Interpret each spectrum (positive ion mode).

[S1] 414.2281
strong (>30%): 83.0858 [C6H11+] 101.0963 [C6H13O+] 55.0548 [C4H7+]
medium (5-30%): 296.1290 [C18H18NO3+ (C6H14O2 lost)] 149.0235 [C8H5O3+]
weak (<5%): 91.8904
Tentative composition C24H32NO5+. It comes off at 304 s.

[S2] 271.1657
strong (>30%): 137.0600 [C8H9O2+ (C5H14N2O2 lost)]
medium (5-30%): 154.1232 [C9H16NO+ (C4H7NO3 lost)] 165.0705 211.0759 179.0706 [C10H11O3+ (C3H12N2O lost)] 95.0493 [C6H7O+ (C7H16N2O3 lost)] 183.0806 161.0597 [C10H9O2+ (C3H14N2O2 lost)] 189.0919 [C12H13O2+ (CH10N2O2 lost)] 85.0651 [C5H9O+ (C8H14N2O3 lost)] 175.0755 [C11H11O2+ (C2H12N2O2 lost)] 109.0651 [C7H9O+ (C6H14N2O3 lost)] 93.0704 [C7H9+ (C6H14N2O4 lost)] 123.0806 [C8H11O+ (C5H12N2O3 lost)] 99.0445 [C5H7O2+ (C8H16N2O2 lost)] 253.1067 243.0678 161.0967 [C11H13O+ (C2H10N2O3 lost)] 149.0953 [C10H13O+ (C3H10N2O3 lost)] 172.8680 67.0548 [C5H7+] 175.1121 [C12H15O+ (CH8N2O3 lost)] 105.0700 [C8H9+ (C5H14N2O4 lost)] 54.9473
The ion is C13H23N2O4+. This ion alone may not settle the call. It comes off at 143 s.

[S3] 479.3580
strong (>30%): 313.2737 [C19H37O3+ (C6H14O5 lost)] 75.0444 [C3H7O2+] 57.0341 [C3H5O+]
medium (5-30%): 57.0704 [C4H9+] 71.0860 [C5H11+] 95.0857 [C7H11+] 85.1011 [C6H13+] 131.0705 [C6H11O3+] 81.0702 [C6H9+] 109.1012 [C8H13+] 67.0545 [C5H7+] 239.2371 [C16H31O+] 83.0859 [C6H11+] 123.1162 [C9H15+] 387.3132 129.0550 [C6H9O3+] 69.0703 [C5H9+] 97.1015 [C7H13+] 87.0444 [C4H7O2+]
weak (<5%): 149.0814 [C6H13O4+] 91.8914 257.2468 223.1173 [C9H19O6+] 313.2369 436.1881 55.0548 121.1016 122.9207 234.1241
Likely formula C25H50O8 ([M+H]+, ion C25H51O8+). Class: Glycerolipids. It comes off at 348 s.
Ranked candidates for C25H50O8 [M+H]+: CCCCCCCCCCCCCCCC(=O)OCC(O)COCC(O)COCC(O)CO (in silico): 0.11 | 1,3-bis(2,3-dihydroxypropoxy)propan-2-yl hexadecanoate, CCCCCCCCCCCCCCCC(=O)OC(COCC(O)CO)COCC(O)CO: 0.07 | 1,1-bis(2,3-dihydroxypropoxy)propan-2-yl hexadecanoate, CCCCCCCCCCCCCCCC(=O)OC(C)C(OCC(O)CO)OCC(O)CO: 0.06 | not listed: 0.76

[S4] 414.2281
strong (>30%): 382.2017 [C23H28NO4+ (CH4O lost)] 397.2254 [C24H31NO4+•]
medium (5-30%): 149.0235 [C8H5O3+] 268.1333 [C17H18NO2+ (C7H14O3 lost)] 414.2319 [C24H32NO5+ precursor] 280.0979
weak (<5%): 99.0440 295.1227 245.1198
Tentative composition C24H32NO5+. It comes off at 277 s.

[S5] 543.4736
strong (>30%): 100.0758 [C5H10NO+] 343.2966 [C19H39N2O3+]
medium (5-30%): 226.2164 [C14H28NO+] 74.0604 [C3H8NO+] 525.4610 312.1705 300.2530 [C17H34NO3+] 72.0809 [C4H10N+] 312.2043 282.2425 [C17H32NO2+] 78.0441 78.0479
weak (<5%): 493.8639 488.9292 80.0498 51.9457
The ion is C31H63N2O5+. It comes off at 397 s.
Ranked candidates for C31H62N2O5 [M+H]+: CCCCCCCCCCCC(=O)N(CCO)CC(O)CN(CCO)C(=O)CCCCCCCCCCC: 0.34 | not listed: 0.66

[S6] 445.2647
strong (>30%): 89.0599 [C4H9O2+] 133.0860 [C6H13O3+]
medium (5-30%): 283.1662 145.0863 [C7H13O3+] 87.0443 [C4H7O2+] 101.0599 [C5H9O2+] 312.0624 78.0167 57.0341 [C3H5O+]
weak (<5%): 271.0135 312.0952 177.1122 90.8589 79.0599 53.9407 55.0274 60.9233
Likely formula C19H40O11 ([M+H]+, ion C19H41O11+). It comes off at 140 s.

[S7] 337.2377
strong (>30%): 193.1226 [C12H17O2+ (C8H16O2 lost)]
medium (5-30%): 312.1842 78.0467 [C6H6+•] 71.0859 [C5H11+] 291.1952 [C18H27O3+ (C2H6O lost)] 78.0428 127.9806 96.0616
The ion is C20H33O4+. It comes off at 372 s.

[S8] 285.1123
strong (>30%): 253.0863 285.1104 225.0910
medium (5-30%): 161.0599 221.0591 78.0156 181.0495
No confident match or formula. It comes off at 117 s.

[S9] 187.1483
strong (>30%): 187.1482 [C14H19+ precursor] 145.1012 [C11H13+ (C3H6 lost)]
medium (5-30%): 131.0855 [C10H11+ (C4H8 lost)] 123.0805 81.0702 [C6H9+ (C8H10 lost)] 95.0857 [C7H11+ (C7H8 lost)] 141.0911 105.0701 [C8H9+ (C6H10 lost)] 159.1169 [C12H15+ (C2H4 lost)] 93.0700 [C7H9+ (C7H10 lost)] 109.0648 159.0811 127.0754 67.0546 [C5H7+ (C9H12 lost)] 79.0543 [C6H7+ (C8H12 lost)] 78.0320 97.0649
weak (<5%): 91.0545 [C7H7+ (C7H12 lost)] 78.0281 119.0856 [C9H11+ (C5H8 lost)] 102.1212 70.0148 185.2095 159.0298 117.0697 [C9H9+ (C5H10 lost)] 76.0836
The ion is C14H19+. It comes off at 221 s.

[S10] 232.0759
strong (>30%): 232.0760 [C16H10NO+ precursor]
medium (5-30%): 204.0807 [C15H10N+ (CO lost)] 105.0337 [C7H5O+ (C9H5N lost)]
weak (<5%): 203.0735 [C15H9N+•] 177.0700 [C14H9+ (C2HNO lost)] 222.0923 91.8912 87.0953 69.9168
The ion is C16H10NO+. It comes off at 390 s.

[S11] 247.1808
strong (>30%): 247.1815 [C15H23N2O+ precursor] 187.1484 [C14H19+ (CH4N2O lost)] 110.0966 [C7H12N+ (C8H11NO lost)] 145.1015 [C11H13+ (C4H10N2O lost)] 204.1747 [C14H22N+ (HNCO lost)] 151.0759 107.0856 [C8H11+ (C7H12N2O lost)] 131.0854 [C10H11+ (C5H12N2O lost)] 123.0806 [C8H11O+ (C7H12N2 lost)]
medium (5-30%): 105.0700 [C8H9+ (C7H14N2O lost)] 93.0700 [C7H9+ (C8H14N2O lost)] 95.0857 [C7H11+ (C8H12N2O lost)] 81.0702 [C6H9+ (C9H14N2O lost)] 84.0811 [C5H10N+ (C10H13NO lost)] 119.0858 [C9H11+ (C6H12N2O lost)] 98.0966 [C6H12N+ (C9H11NO lost)] 161.1330 [C12H17+ (C3H6N2O lost)] 56.0501 [C3H6N+ (C12H17NO lost)] 82.0654 [C5H8N+ (C10H15NO lost)] 230.1543 [C15H20NO+ (NH3 lost)] 133.1010 [C10H13+ (C5H10N2O lost)] 187.1126 [C13H15O+ (C2H8N2 lost)] 159.1174 [C12H15+ (C3H8N2O lost)] 79.0547 [C6H7+ (C9H16N2O lost)] 139.0863 [C7H11N2O+ (C8H12 lost)] 173.1320 [C13H17+ (C2H6N2O lost)] 109.1014 [C8H13+ (C7H10N2O lost)] 183.1021 147.1173 [C11H15+ (C4H8N2O lost)] 55.0547 [C4H7+ (C11H16N2O lost)] 113.8990 136.0760 [C8H10NO+ (C7H13N lost)] 67.0545 [C5H7+ (C10H16N2O lost)] 120.0814 [C8H10N+ (C7H13NO lost)] 135.0813 [C9H11O+ (C6H12N2 lost)] 188.9545
The ion is best explained as C15H23N2O+. It comes off at 207 s.

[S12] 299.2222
strong (>30%): 281.2116 [C17H29O3+ (H2O lost)] 263.2010 [C17H27O2+ (2 H2O lost)]
medium (5-30%): 151.1121 [C10H15O+ (C7H16O3 lost)] 71.0859 [C5H11+] 99.0806 [C6H11O+] 137.0961 [C9H13O+ (C8H18O3 lost)] 95.0855 [C7H11+] 109.1013 [C8H13+ (C9H18O4 lost)] 93.0700 [C7H9+] 67.0547 [C5H7+] 81.0701 [C6H9+] 147.1169 [C11H15+ (C6H16O4 lost)] 95.0490 [C6H7O+] 107.0857 [C8H11+ (C9H20O4 lost)] 121.1013 [C9H13+ (C8H18O4 lost)] 97.1013 [C7H13+] 119.0856 [C9H11+ (C8H20O4 lost)] 165.1274 [C11H17O+ (C6H14O3 lost)]
weak (<5%): 133.1015 [C10H13+ (C7H18O4 lost)] 125.0961 [C8H13O+ (C9H18O3 lost)] 91.0544 [C7H7+] 69.0704 [C5H9+] 55.0548 149.0969 155.1070 263.2292 81.0337 83.0857 245.1910 69.0340 105.0699 111.0814 79.0542 135.1171 139.1117
Likely formula C17H30O4 ([M+H]+, ion C17H31O4+). It comes off at 288 s.

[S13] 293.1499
strong (>30%): 293.1506 [C15H21N2O4+ precursor] 71.0859 [C5H11+]
medium (5-30%): 123.0555 [C6H7N2O+ (C9H14O3 lost)] 99.0808 [C6H11O+ (C9H10N2O3 lost)] 99.0445 [C5H7O2+ (C10H14N2O2 lost)] 127.1124 [C8H15O+ (C7H6N2O3 lost)] 107.0858 [C8H11+ (C7H10N2O4 lost)] 109.0653 [C7H9O+ (C8H12N2O3 lost)] 123.0811 [C8H11O+ (C7H10N2O3 lost)] 189.1278 [C13H17O+ (C2H4N2O3 lost)] 275.1407 149.0972 [C10H13O+ (C5H8N2O3 lost)] 119.0860 [C9H11+ (C6H10N2O4 lost)] 165.1279 [C11H17O+ (C4H4N2O3 lost)] 71.0497 [C4H7O+] 147.1171 [C11H15+ (C4H6N2O4 lost)] 125.0967 [C8H13O+ (C7H8N2O3 lost)] 95.0858 [C7H11+ (C8H10N2O4 lost)] 105.0702 [C8H9+ (C7H12N2O4 lost)] 165.0915 [C10H13O2+ (C5H8N2O2 lost)]
weak (<5%): 155.1077 [C9H15O2+ (C6H6N2O2 lost)] 91.8906 249.1601 [C14H21N2O2+ (CO2 lost)] 93.0703 [C7H9+] 97.0651 [C6H9O+ (C9H12N2O3 lost)] 159.1181 133.1013 [C10H13+ (C5H8N2O4 lost)] 95.0489 [C6H7O+ (C9H14N2O3 lost)] 81.0701 [C6H9+] 171.1175 [C13H15+ (C2H6N2O4 lost)] 111.0807 [C7H11O+ (C8H10N2O3 lost)] 153.0928 275.2017 157.1017 [C12H13+ (C3H8N2O4 lost)] 135.0809 [C9H11O+ (C6H10N2O3 lost)] 55.0547 [C4H7+]
Tentative composition C15H21N2O4+. It comes off at 153 s.

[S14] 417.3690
strong (>30%): 356.3164 [C21H42NO3+ (C2H7NO lost)] 100.0758 [C5H10NO+] 417.3693 [C23H49N2O4+ precursor] 399.3588 [C23H47N2O3+ (H2O lost)] 74.0604 [C3H8NO+]
medium (5-30%): 118.0864 [C5H12NO2+] 179.1393 [C7H19N2O3+] 88.0759 [C4H10NO+] 161.1286 [C7H17N2O2+] 72.0812 [C4H10N+] 62.0605 [C2H8NO+]
weak (<5%): 56.0501 82.0653 283.2631 80.0497
Tentative composition C23H49N2O4+. It comes off at 298 s.

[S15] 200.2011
strong (>30%): 200.2011 [C12H26NO+ precursor]
medium (5-30%): 88.0759 [C4H10NO+ (C8H16 lost)] 102.0913 [C5H12NO+ (C7H14 lost)] 91.8903 57.0704 [C4H9+ (C8H17NO lost)] 158.9623
weak (<5%): 71.0859 [C5H11+ (C7H15NO lost)] 173.8533
Likely formula C12H25NO ([M+H]+, ion C12H26NO+). It comes off at 307 s.
Ranked candidates for C12H25NO [M+H]+: 4-octylmorpholine, CCCCCCCCN1CCOCC1: 0.42 | Dodecanamide, CCCCCCCCCCCC(N)=O: 0.26 | 4-(6-methylheptyl)morpholine, CC(C)CCCCCN1CCOCC1: 0.05 | not listed: 0.27

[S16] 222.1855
strong (>30%): 222.1854 [C14H24NO+ precursor] 98.0966 [C6H12N+ (C8H12O lost)]
medium (5-30%): 93.0699 [C7H9+ (C7H15NO lost)] 81.0700 [C6H9+ (C8H15NO lost)] 105.0698 [C8H9+ (C6H15NO lost)] 161.1329 [C12H17+ (C2H7NO lost)] 110.0966 [C7H12N+ (C7H12O lost)] 56.0500 [C3H6N+ (C11H18O lost)] 187.1480 [C14H19+ (H2O + NH3 lost)] 145.1007 [C11H13+ (C3H11NO lost)] 107.0857 [C8H11+ (C6H13NO lost)] 95.0855 [C7H11+ (C7H13NO lost)] 87.0441 91.0544 [C7H7+ (C7H17NO lost)] 119.0856 [C9H11+ (C5H13NO lost)] 78.0294 131.0854 111.0808 [C7H11O+ (C7H13N lost)] 204.1754 [C14H22N+ (H2O lost)] 107.0706 58.0656 [C3H8N+ (C11H16O lost)] 131.0054 102.0911 [C5H12NO+ (C9H12 lost)] 125.0790 127.0684 94.0662 [C6H8N+ (C8H16O lost)] 53.9155
The ion is C14H24NO+. It comes off at 222 s.

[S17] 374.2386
strong (>30%): 89.0599 [C4H9O2+] 133.0861 [C6H13O3+] 357.2132 [C15H33O9+ (NH3 lost)]
medium (5-30%): 145.0861 [C7H13O3+] 101.0599 [C5H9O2+] 87.0441 [C4H7O2+] 195.1226 [C8H19O5+ (C7H17NO4 lost)] 177.1126 [C8H17O4+ (C7H19NO5 lost)] 132.9541 107.0709 [C4H11O3+] 365.3187 187.0668
weak (<5%): 267.3074 185.0340 51.0050
Likely formula C15H32O9 ([M+NH4]+, ion C15H36NO9+). It comes off at 127 s.
Ranked candidates for C15H32O9 [M+NH4]+: 1,3-bis[2-[2-(2-hydroxyethoxy)ethoxy]ethoxy]propan-2-ol, OCCOCCOCCOCC(O)COCCOCCOCCO: 0.32 | OCCOCCOCC(COCCOCCO)OCCOCCO: 0.07 | OCCOCCOCCOCCOCCOCCOCC(O)CO: 0.04 | not listed: 0.57

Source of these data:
Source: Homo sapiens
Mass spectrometer: Q Exactive
Sample: material: skin swab
Title: Pharm vs Control Skin study
